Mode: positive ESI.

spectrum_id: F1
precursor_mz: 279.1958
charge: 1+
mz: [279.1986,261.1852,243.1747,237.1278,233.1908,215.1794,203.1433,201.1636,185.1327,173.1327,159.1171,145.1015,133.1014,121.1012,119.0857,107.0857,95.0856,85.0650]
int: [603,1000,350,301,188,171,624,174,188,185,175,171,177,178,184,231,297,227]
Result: Level 3: related to the [M+H-H2O]+ ion of 5-hydroxyculmorin, CC1(C)C(O)CCC2(C)C3C(O)CC2(C)C(O)C31, with +C2H2O (+42.0106 Da). Ion formula C17H27O3+. The formula is firmer than the structure. Elutes at 9.8 min.
Peaks:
- 279.1986: precursor
- 261.1852: C17H25O2+ loss of H2O
- 243.1747: C17H23O+ loss of 2 H2O
- 233.1908: C16H25O+ loss of CH2O2
- 203.1433: C14H19O+ loss of C3H8O2
- 201.1636: C15H21+ loss of C2H6O3
- 173.1327: C13H17+
- 159.1171: C12H15+
- 145.1015: C11H13+
- 133.1014: C10H13+
- 121.1012: C9H13+
- 119.0857: C9H11+
- 107.0857: C8H11+
- 95.0856: C7H11+
- 85.0650: C5H9O+

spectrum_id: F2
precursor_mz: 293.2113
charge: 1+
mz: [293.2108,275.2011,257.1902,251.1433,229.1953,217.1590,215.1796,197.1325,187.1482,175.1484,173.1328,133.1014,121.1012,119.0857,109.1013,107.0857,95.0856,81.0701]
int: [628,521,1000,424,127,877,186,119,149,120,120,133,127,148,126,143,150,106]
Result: Ion formula C18H29O3+; adduct and structure open. Elutes at 10.1 min.
Peaks:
- 293.2108: precursor
- 275.2011: C18H27O2+ loss of H2O
- 257.1902: C18H25O+ loss of 2 H2O
- 229.1953: C17H25+ loss of CH2O2 + H2O
- 217.1590: C15H21O+ loss of C3H8O2
- 215.1796: C16H23+ loss of C2H6O3
- 197.1325: C15H17+ loss of C3H12O3
- 187.1482: C14H19+
- 175.1484: C13H19+
- 173.1328: C13H17+
- 133.1014: C10H13+
- 121.1012: C9H13+
- 119.0857: C9H11+
- 109.1013: C8H13+
- 107.0857: C8H11+
- 95.0856: C7H11+
- 81.0701: C6H9+

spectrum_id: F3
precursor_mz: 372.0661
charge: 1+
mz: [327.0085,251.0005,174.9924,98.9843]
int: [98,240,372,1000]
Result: Unknown. Elutes at 9.4 min.

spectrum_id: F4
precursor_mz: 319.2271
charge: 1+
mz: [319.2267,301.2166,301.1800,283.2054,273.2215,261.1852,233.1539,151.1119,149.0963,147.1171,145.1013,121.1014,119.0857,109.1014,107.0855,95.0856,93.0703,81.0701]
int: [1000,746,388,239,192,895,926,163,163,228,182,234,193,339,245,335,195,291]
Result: Ion formula C20H31O3+; adduct and structure open. Elutes at 10.0 min.
Peaks:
- 319.2267: precursor
- 301.2166: C20H29O2+ loss of H2O
- 283.2054: C20H27O+ loss of 2 H2O
- 273.2215: C19H29O+ loss of CH2O2
- 261.1852: C17H25O2+ loss of C3H6O
- 233.1539: C15H21O2+ loss of C5H10O
- 151.1119: C10H15O+
- 149.0963: C10H13O+
- 147.1171: C11H15+
- 145.1013: C11H13+
- 121.1014: C9H13+
- 119.0857: C9H11+
- 109.1014: C8H13+
- 107.0855: C8H11+
- 95.0856: C7H11+
- 93.0703: C7H9+
- 81.0701: C6H9+

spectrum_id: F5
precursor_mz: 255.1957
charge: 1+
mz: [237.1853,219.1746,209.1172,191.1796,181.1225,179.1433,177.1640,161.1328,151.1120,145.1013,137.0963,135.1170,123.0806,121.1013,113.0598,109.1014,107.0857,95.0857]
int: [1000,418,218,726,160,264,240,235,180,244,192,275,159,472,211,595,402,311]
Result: Ion formula C15H27O3+; adduct and structure open. Elutes at 9.4 min.
Peaks:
- 237.1853: C15H25O2+ loss of H2O
- 219.1746: C15H23O+ loss of 2 H2O
- 191.1796: C14H23+ loss of CH2O2 + H2O
- 181.1225: C11H17O2+ loss of C4H10O
- 179.1433: C12H19O+ loss of C3H8O2
- 177.1640: C13H21+ loss of C2H6O3
- 161.1328: C12H17+ loss of C3H10O3
- 151.1120: C10H15O+
- 137.0963: C9H13O+
- 135.1170: C10H15+
- 123.0806: C8H11O+
- 121.1013: C9H13+
- 113.0598: C6H9O2+
- 109.1014: C8H13+
- 107.0857: C8H11+
- 95.0857: C7H11+

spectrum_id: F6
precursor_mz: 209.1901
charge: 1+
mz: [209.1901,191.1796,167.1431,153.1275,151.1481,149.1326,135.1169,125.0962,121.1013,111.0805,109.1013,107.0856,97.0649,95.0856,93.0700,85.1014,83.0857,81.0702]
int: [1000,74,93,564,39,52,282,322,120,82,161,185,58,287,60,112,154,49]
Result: Ion formula C14H25O+; adduct and structure open. Elutes at 9.6 min.
Ranked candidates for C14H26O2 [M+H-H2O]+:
- 2,4,7,9-Tetramethyl-5-decyne-4,7-diol, CC(C)CC(C)(O)C#CC(C)(O)CC(C)C 30%
- none of these 70%
Peaks:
- 209.1901: precursor
- 191.1796: C14H23+ loss of H2O
- 167.1431: C11H19O+ loss of C3H6
- 153.1275: C10H17O+ loss of C4H8
- 151.1481: C11H19+ loss of C3H6O
- 149.1326: C11H17+ loss of C3H8O
- 135.1169: C10H15+ loss of C4H10O
- 125.0962: C8H13O+ loss of C6H12
- 121.1013: C9H13+ loss of C5H12O
- 111.0805: C7H11O+ loss of C7H14
- 109.1013: C8H13+
- 107.0856: C8H11+
- 97.0649: C6H9O+
- 95.0856: C7H11+
- 93.0700: C7H9+
- 85.1014: C6H13+
- 83.0857: C6H11+
- 81.0702: C6H9+

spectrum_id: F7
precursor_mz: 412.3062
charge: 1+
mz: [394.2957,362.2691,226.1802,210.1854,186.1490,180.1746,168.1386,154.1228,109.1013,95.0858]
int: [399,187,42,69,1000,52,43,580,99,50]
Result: Likely formula C23H41NO5 ([M+H]+, ion C23H42NO5+). Elutes at 10.1 min.
Peaks:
- 394.2957: C23H40NO4+ loss of H2O
- 362.2691: C22H36NO3+ loss of CH6O2
- 226.1802: C13H24NO2+
- 210.1854: C13H24NO+
- 186.1490: C10H20NO2+
- 180.1746: C12H22N+
- 168.1386: C10H18NO+
- 154.1228: C9H16NO+
- 109.1013: C8H13+
- 95.0858: C7H11+

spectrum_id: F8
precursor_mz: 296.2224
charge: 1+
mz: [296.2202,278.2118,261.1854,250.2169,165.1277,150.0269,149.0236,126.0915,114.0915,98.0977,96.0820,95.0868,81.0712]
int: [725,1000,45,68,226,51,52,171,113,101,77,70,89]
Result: No confident match or formula. Elutes at 9.4 min.

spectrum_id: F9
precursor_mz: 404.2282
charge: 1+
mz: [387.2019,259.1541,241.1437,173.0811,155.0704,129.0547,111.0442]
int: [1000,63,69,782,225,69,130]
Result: Likely formula C19H30O8 ([M+NH4]+, ion C19H34NO8+). Likely class: Carboxylic acids and derivatives. Elutes at 9.6 min.
Ranked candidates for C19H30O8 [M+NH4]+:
- CC1(C)COC(=O)CCCCC(=O)OCCOC(=O)CCCCC(=O)OC1 43%
- none of these 57%
Peaks:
- 387.2019: C19H31O8+ loss of NH3
- 259.1541: C13H23O5+
- 241.1437: C13H21O4+
- 173.0811: C8H13O4+
- 155.0704: C8H11O3+
- 129.0547: C6H9O3+
- 111.0442: C6H7O2+

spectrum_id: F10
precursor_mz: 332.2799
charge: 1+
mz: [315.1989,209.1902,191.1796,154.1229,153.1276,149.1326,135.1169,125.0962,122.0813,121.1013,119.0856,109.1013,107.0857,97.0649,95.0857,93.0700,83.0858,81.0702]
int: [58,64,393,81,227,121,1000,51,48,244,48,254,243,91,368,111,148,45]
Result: Ion formula C18H38NO4+; adduct and structure open. Elutes at 9.7 min.
Peaks:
- 154.1229: C9H16NO+
- 153.1276: C10H17O+
- 149.1326: C11H17+
- 135.1169: C10H15+
- 125.0962: C8H13O+
- 121.1013: C9H13+
- 119.0856: C9H11+
- 109.1013: C8H13+
- 107.0857: C8H11+
- 97.0649: C6H9O+
- 95.0857: C7H11+
- 93.0700: C7H9+
- 83.0858: C6H11+
- 81.0702: C6H9+

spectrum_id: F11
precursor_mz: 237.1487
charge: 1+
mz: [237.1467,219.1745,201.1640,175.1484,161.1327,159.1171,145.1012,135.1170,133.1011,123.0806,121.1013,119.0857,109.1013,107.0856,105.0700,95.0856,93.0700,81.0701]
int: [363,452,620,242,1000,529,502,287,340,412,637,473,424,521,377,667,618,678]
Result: Level 3: related to the [M+H]+ ion of a known compound, CC1=CCC(C(C)(C)O)CCC(C)=CCCC(C(=O)O)=CCC1, with -C6H12 (-84.0939 Da). Likely C14H20O3, observed as [M+H]+. The scaffold is a hypothesis. Elutes at 10.1 min.
Peaks:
- 237.1467: precursor
- 175.1484: C13H19+ loss of CH2O3
- 161.1327: C12H17+ loss of C2H4O3
- 159.1171: C12H15+ loss of C2H6O3
- 145.1012: C11H13+ loss of C3H8O3
- 135.1170: C10H15+
- 133.1011: C10H13+
- 121.1013: C9H13+
- 119.0857: C9H11+
- 109.1013: C8H13+
- 107.0856: C8H11+
- 105.0700: C8H9+
- 95.0856: C7H11+
- 93.0700: C7H9+
- 81.0701: C6H9+

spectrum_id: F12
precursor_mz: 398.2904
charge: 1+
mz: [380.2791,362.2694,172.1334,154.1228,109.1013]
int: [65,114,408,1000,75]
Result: Likely formula C22H39NO5 ([M+H]+, ion C22H40NO5+). Likely class: Fatty Acyls. Elutes at 9.5 min.
Ranked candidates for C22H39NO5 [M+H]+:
- O=C(O)CCCCCCCCCCCC(=O)NCC1(CC(=O)O)CCCCC1 (in silico) 10%
- none of these 90%
Peaks:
- 380.2791: C22H38NO4+ loss of H2O
- 362.2694: C22H36NO3+ loss of 2 H2O
- 172.1334: C9H18NO2+
- 154.1228: C9H16NO+
- 109.1013: C8H13+

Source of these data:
Source given for the study: environmental samples
Instrument: Q Exactive
Material: reef water dissolved organic matter
Setting: coral reef
Title: Moorea2021 Diel PearlJam Recharge
